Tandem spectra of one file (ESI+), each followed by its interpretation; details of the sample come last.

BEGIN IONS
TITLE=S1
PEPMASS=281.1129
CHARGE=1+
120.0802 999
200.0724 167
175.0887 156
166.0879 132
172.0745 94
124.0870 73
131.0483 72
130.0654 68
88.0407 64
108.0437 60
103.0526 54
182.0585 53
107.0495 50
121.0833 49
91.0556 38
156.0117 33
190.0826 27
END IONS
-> C13H16N2O5, seen as [M+H]+. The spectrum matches Asp-Phe, NC(CC(=O)O)C(O)=NC(Cc1ccccc1)C(=O)O (MSI level 2). Compound class: Organic acids and derivatives > Carboxylic acids and derivatives. tR 60 s.
Assigned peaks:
107.0495 = C7H7O+
120.0802 = C8H10N+ phenylalanine immonium
130.0654 = C9H8N+
131.0483 = C9H7O+
172.0745 = C11H10NO+
182.0585 = C12H8NO+ (loss of CH9NO4)

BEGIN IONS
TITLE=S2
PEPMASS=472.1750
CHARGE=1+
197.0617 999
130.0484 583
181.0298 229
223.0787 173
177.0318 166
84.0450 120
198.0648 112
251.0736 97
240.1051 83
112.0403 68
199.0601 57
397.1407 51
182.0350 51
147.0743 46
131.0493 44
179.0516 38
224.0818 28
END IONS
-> Likely formula C20H29N3O8S ([M+H]+, ion C20H30N3O8S+). Class: Carboxylic acids and derivatives. Estimated probability 0.93. tR 225 s.
Candidates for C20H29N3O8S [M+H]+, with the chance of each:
0.11 CC(C)(C)c1cc(O)c(SCC(NC(=O)CCC(N)C(=O)O)C(=O)NCC(=O)O)cc1O
0.89 not listed
Assigned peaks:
84.0450 = C4H6NO+
181.0298 = C7H7N3OS+•
199.0601 = C9H11O5+
223.0787 = C12H15O2S+
240.1051 = C12H18NO2S+
251.0736 = C13H15O3S+
397.1407 = C18H25N2O6S+ (loss of C2H5NO2)

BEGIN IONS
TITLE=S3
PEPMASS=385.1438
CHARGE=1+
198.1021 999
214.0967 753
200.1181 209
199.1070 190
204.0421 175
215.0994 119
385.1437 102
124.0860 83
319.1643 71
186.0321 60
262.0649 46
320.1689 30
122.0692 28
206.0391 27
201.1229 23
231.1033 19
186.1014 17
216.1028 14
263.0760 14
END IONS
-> Likely formula C18H20N6O2S ([M+H]+, ion C18H21N6O2S+). Class: Benzene and substituted derivatives. Estimated probability 0.96. tR 297 s.
Candidates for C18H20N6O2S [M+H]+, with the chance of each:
0.23 Cc1cc(C)nc(Nc2ccc(S(=O)(=O)Nc3nc(C)cc(C)n3)cc2)n1 (in silico)
0.77 not listed
Assigned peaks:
124.0860 = C6H10N3+
186.0321 = C6H8N3O2S+
200.1181 = C12H14N3+
214.0967 = C12H12N3O+
262.0649 = C12H12N3O2S+
319.1643 = C18H19N6+ (loss of H2O2S)
385.1437 = C18H21N6O2S+ (precursor)

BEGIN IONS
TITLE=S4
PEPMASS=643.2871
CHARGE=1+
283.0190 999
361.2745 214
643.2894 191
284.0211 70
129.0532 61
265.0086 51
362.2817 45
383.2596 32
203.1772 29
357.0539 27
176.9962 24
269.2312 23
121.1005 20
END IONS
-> [M+Na]+ of LPI 20:4, C29H49O12P. Estimated probability 0.91. tR 388 s.
Assigned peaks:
361.2745 = C23H37O3+
643.2894 = C29H49NaO12P+ (precursor)

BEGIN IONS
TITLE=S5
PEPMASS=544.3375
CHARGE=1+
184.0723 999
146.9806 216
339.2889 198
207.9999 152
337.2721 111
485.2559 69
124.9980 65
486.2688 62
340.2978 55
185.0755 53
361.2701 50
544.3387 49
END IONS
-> Ion formula C26H52NNaO7P+; adduct and structure open. Class: Glycerophospholipids. Estimated probability 0.95. tR 391 s.
Assigned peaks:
146.9806 = C2H5NaO4P+
339.2889 = C21H39O3+
361.2701 = C21H38NaO3+
544.3387 = C26H52NNaO7P+ (precursor)

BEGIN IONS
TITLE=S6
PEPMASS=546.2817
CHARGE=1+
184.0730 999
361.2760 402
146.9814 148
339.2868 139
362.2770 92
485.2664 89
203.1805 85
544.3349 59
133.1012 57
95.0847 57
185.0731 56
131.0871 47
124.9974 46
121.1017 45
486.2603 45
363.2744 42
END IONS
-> Likely formula C26H44NO9P ([M+H]+, ion C26H45NO9P+). Class: Glycerophospholipids. Estimated probability 0.91. tR 394 s.
Assigned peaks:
95.0847 = C7H11+
121.1017 = C9H13+
133.1012 = C10H13+
339.2868 = C21H39O3+
363.2744 = C19H39O6+
485.2664 = C25H42O7P+ (loss of CH3NO2)
486.2603 = C24H41NO7P+ (loss of C2H4O2)

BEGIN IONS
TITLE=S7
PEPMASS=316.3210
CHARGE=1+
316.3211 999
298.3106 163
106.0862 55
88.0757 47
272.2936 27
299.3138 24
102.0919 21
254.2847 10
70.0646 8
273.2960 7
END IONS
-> Ion formula C19H42NO2+; adduct and structure open. Estimated probability 1.00. tR 405 s.
Assigned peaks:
254.2847 = C17H36N+ (loss of C2H6O2)
272.2936 = C17H38NO+ (loss of C2H4O)
298.3106 = C19H40NO+ (loss of H2O)
316.3211 = C19H42NO2+ (precursor)

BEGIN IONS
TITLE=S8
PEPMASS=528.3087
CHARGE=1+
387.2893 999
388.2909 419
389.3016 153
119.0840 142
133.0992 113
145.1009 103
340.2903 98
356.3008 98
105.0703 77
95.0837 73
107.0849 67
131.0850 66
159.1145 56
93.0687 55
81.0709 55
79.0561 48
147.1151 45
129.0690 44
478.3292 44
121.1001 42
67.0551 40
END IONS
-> Level 3: LPE 22:5 | C27H46NO7P | [M+H]+. The chain is known only by its carbons and double bonds. tR 412 s.
Assigned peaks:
67.0551 = C5H7+
93.0687 = C7H9+
105.0703 = C8H9+
107.0849 = C8H11+
121.1001 = C9H13+
129.0690 = C10H9+
131.0850 = C10H11+
145.1009 = C11H13+
387.2893 = C25H39O3+

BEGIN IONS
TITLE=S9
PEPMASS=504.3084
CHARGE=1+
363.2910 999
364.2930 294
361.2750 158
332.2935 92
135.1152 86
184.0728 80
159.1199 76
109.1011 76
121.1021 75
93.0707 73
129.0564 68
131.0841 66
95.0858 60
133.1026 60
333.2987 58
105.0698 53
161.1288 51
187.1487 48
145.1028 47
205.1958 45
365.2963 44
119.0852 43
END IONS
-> Ion formula C25H47NO7P+; adduct and structure open. Class: Glycerophospholipids. Estimated probability 1.00. tR 415 s.
Assigned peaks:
93.0707 = C7H9+
95.0858 = C7H11+
105.0698 = C8H9+
109.1011 = C8H13+
119.0852 = C9H11+
121.1021 = C9H13+
187.1487 = C14H19+
205.1958 = C15H25+
332.2935 = C22H38NO+
333.2987 = C19H41O4+
361.2750 = C23H37O3+
363.2910 = C23H39O3+

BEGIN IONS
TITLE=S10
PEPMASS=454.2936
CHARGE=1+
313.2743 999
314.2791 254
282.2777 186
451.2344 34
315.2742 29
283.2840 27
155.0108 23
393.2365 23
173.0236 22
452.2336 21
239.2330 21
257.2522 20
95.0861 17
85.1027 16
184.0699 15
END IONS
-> lysophosphatidylethanolamine; LPE 16:0; C21H44NO7P; [M+H]+. tR 417 s.
Assigned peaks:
282.2777 = C18H36NO+
313.2743 = C19H37O3+

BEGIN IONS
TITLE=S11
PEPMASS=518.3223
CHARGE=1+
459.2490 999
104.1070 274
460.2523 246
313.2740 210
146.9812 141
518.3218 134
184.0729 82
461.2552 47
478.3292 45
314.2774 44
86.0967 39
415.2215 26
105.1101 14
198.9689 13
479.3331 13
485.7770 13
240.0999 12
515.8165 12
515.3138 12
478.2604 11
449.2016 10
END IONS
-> Level 3: C24H50NO7P | [M+Na]+ | LPC 16:0 or isomer. Compound class: lysophosphatidylcholine. tR 420 s.
Assigned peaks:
86.0967 = C5H12N+
104.1070 = C5H14NO+
146.9812 = C2H5NaO4P+
313.2740 = C19H37O3+
415.2215 = C19H37NaO6P+
459.2490 = C21H41NaO7P+ (loss of C3H9N)
518.3218 = C24H50NNaO7P+ (precursor)

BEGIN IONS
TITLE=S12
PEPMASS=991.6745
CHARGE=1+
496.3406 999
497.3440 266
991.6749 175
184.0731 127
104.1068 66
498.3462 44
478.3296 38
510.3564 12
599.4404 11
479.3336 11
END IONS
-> Ion formula C48H101N2O14P2+; adduct and structure open. Class: Glycerophospholipids. Estimated probability 0.98. tR 420 s.
Assigned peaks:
104.1068 = C5H14NO+
991.6749 = C48H101N2O14P2+ (precursor)

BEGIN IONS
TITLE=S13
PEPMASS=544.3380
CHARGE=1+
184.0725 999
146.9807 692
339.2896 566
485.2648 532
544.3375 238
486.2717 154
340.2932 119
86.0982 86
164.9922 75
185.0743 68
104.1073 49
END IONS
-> Ion formula C26H52NNaO7P+; adduct and structure open. Class: Glycerophospholipids. Estimated probability 0.95. tR 424 s.
Assigned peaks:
104.1073 = C5H14NO+
146.9807 = C2H5NaO4P+
164.9922 = C2H7NaO5P+
339.2896 = C21H39O3+
485.2648 = C23H43NaO7P+ (loss of C3H9N)
544.3375 = C26H52NNaO7P+ (precursor)

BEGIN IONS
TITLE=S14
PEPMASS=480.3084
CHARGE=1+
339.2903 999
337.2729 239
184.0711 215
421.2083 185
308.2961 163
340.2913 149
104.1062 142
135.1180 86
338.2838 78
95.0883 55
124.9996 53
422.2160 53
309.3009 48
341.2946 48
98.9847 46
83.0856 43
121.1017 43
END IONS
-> Ion formula C23H47NO7P+; adduct and structure open. Class: Glycerophospholipids. Estimated probability 1.00. tR 427 s.
Assigned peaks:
83.0856 = C6H11+
98.9847 = H4O4P+
104.1062 = C5H14NO+
121.1017 = C9H13+
124.9996 = C2H6O4P+
308.2961 = C20H38NO+
337.2729 = C21H37O3+
339.2903 = C21H39O3+

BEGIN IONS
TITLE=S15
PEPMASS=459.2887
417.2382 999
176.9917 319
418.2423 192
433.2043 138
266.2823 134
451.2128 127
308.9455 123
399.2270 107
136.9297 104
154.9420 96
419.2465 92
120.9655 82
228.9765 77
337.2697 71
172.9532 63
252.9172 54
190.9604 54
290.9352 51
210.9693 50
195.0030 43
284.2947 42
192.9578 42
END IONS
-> No annotation. tR 427 s.

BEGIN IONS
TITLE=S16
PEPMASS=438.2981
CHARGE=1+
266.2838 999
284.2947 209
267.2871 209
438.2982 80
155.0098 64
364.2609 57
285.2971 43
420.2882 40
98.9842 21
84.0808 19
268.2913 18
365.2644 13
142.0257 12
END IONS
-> LPE O-16:1, C21H44NO6P, [M+H]+ (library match). Compound class: ether lysophosphatidylethanolamine. tR 428 s.
Assigned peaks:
84.0808 = C5H10N+
98.9842 = H4O4P+
142.0257 = C2H9NO4P+
155.0098 = C3H8O5P+
266.2838 = C18H36N+
284.2947 = C18H38NO+
364.2609 = C18H39NO4P+ (loss of C3H6O2)
420.2882 = C21H43NO5P+ (loss of H2O)
438.2982 = C21H45NO6P+ (precursor)

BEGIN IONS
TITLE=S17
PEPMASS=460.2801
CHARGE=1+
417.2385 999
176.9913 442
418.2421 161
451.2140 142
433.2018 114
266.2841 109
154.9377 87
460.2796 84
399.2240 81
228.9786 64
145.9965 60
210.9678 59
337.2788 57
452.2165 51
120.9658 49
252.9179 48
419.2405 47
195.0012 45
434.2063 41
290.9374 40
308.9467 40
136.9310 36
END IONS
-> [M+Na]+ of LPE O-16:1, C21H44NO6P. Another ion of the same compound would help confirm this. Estimated probability 0.91. tR 429 s.
Assigned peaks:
145.9965 = C2H6NNaO3P+
176.9913 = C3H7NaO5P+
266.2841 = C18H36N+
399.2240 = C19H37NaO5P+ (loss of C2H7NO)
417.2385 = C19H39NaO6P+ (loss of C2H5N)
460.2796 = C21H44NNaO6P+ (precursor)

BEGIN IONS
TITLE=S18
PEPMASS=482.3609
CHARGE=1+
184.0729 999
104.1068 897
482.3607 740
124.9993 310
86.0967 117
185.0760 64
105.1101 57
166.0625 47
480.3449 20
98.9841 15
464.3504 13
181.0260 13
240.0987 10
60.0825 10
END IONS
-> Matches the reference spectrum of LPC O-16:0: C24H52NO6P, ion [M+H]+. Class: ether lysophosphatidylcholine. tR 430 s.
Assigned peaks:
86.0967 = C5H12N+
98.9841 = H4O4P+
104.1068 = C5H14NO+
124.9993 = C2H6O4P+
166.0625 = C5H13NO3P+
482.3607 = C24H53NO6P+ (precursor)

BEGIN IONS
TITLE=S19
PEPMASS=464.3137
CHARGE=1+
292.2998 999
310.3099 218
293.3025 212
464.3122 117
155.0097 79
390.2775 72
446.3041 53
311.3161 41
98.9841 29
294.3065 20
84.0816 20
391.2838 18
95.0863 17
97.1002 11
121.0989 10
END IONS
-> Likely formula C23H46NO6P ([M+H]+, ion C23H47NO6P+). Class: Glycerophospholipids. Estimated probability 0.99. tR 438 s.
Candidates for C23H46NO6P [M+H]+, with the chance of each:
0.14 CCCCCC=CCC=CCCCCCCCCNCCOP(=O)(O)OCC(O)CO (in silico)
0.86 not listed
Assigned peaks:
155.0097 = C3H8O5P+
292.2998 = C20H38N+
310.3099 = C20H40NO+
390.2775 = C20H41NO4P+ (loss of C3H6O2)
446.3041 = C23H45NO5P+ (loss of H2O)
464.3122 = C23H47NO6P+ (precursor)

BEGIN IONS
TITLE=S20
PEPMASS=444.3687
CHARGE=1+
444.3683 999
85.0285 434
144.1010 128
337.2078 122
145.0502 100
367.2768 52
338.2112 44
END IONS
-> [M+H]+ of CAR 18:0;O, C25H49NO5 (rule-based lipid annotation). tR 442 s.
Assigned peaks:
85.0285 = C4H5O2+
144.1010 = C7H14NO2+
145.0502 = C6H9O4+
444.3683 = C25H50NO5+ (precursor)

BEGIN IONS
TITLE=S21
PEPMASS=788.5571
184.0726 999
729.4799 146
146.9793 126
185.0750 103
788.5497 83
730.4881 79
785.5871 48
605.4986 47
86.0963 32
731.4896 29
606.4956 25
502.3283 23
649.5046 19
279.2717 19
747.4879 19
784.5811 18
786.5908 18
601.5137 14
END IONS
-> Unassigned. tR 443 s.

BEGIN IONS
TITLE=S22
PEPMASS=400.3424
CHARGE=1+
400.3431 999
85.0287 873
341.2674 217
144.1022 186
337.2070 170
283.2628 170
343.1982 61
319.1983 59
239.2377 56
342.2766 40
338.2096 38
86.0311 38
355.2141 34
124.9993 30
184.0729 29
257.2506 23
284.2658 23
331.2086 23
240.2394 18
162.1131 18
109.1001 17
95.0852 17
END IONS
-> [M+H]+ of CAR 16:0, C23H45NO4 (rule-based lipid annotation). The spectrum gives chain length, not branching or attachment site. tR 444 s.
Assigned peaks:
85.0287 = C4H5O2+
144.1022 = C7H14NO2+
239.2377 = C16H31O+
283.2628 = C18H35O2+
341.2674 = C20H37O4+ (loss of C3H9N)
400.3431 = C23H46NO4+ (precursor)

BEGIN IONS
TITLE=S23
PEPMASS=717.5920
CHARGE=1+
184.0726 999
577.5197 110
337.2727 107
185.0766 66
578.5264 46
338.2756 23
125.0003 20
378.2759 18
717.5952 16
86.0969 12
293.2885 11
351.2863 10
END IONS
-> [M+H]+ of SM 35:1;O2, C40H81N2O6P (rule-based lipid annotation). tR 449 s.
Assigned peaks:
337.2727 = C21H37O3+
578.5264 = C33H73NO4P+
717.5952 = C40H82N2O6P+ (precursor)

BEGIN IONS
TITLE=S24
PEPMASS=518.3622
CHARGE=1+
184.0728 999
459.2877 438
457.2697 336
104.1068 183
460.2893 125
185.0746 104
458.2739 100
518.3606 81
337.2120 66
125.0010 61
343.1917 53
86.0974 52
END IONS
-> Ion formula C25H54NNaO6P+; adduct and structure open. Class: Glycerophospholipids. Another ion of the same compound would help confirm this. Estimated probability 0.92. tR 450 s.
Assigned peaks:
86.0974 = C5H12N+
104.1068 = C5H14NO+
337.2120 = C16H34O5P+
518.3606 = C25H54NNaO6P+ (precursor)

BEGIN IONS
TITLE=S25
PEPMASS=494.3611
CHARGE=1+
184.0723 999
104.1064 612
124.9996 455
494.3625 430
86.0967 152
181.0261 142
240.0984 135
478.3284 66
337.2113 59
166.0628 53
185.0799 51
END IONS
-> Likely formula C25H52NO6P ([M+H]+, ion C25H53NO6P+). Class: Glycerophospholipids. Estimated probability 0.99. tR 452 s.
Assigned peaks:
86.0967 = C5H12N+
104.1064 = C5H14NO+
124.9996 = C2H6O4P+
166.0628 = C5H13NO3P+
181.0261 = C5H10O5P+
240.0984 = C8H19NO5P+
337.2113 = C16H34O5P+
478.3284 = C24H49NO6P+ (loss of CH4)
494.3625 = C25H53NO6P+ (precursor)

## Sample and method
Source given for the study: food metagenome
Instrument: maXis
Sample metadata: extract: ethanol-water (19:1); material: commercial pig intensive breeding; method: C18 reverse phase UHPLC, maXis Impact HD, ESI positive, LC-MS/MS
Title: GFOP - Food - Italy - Italy plate1
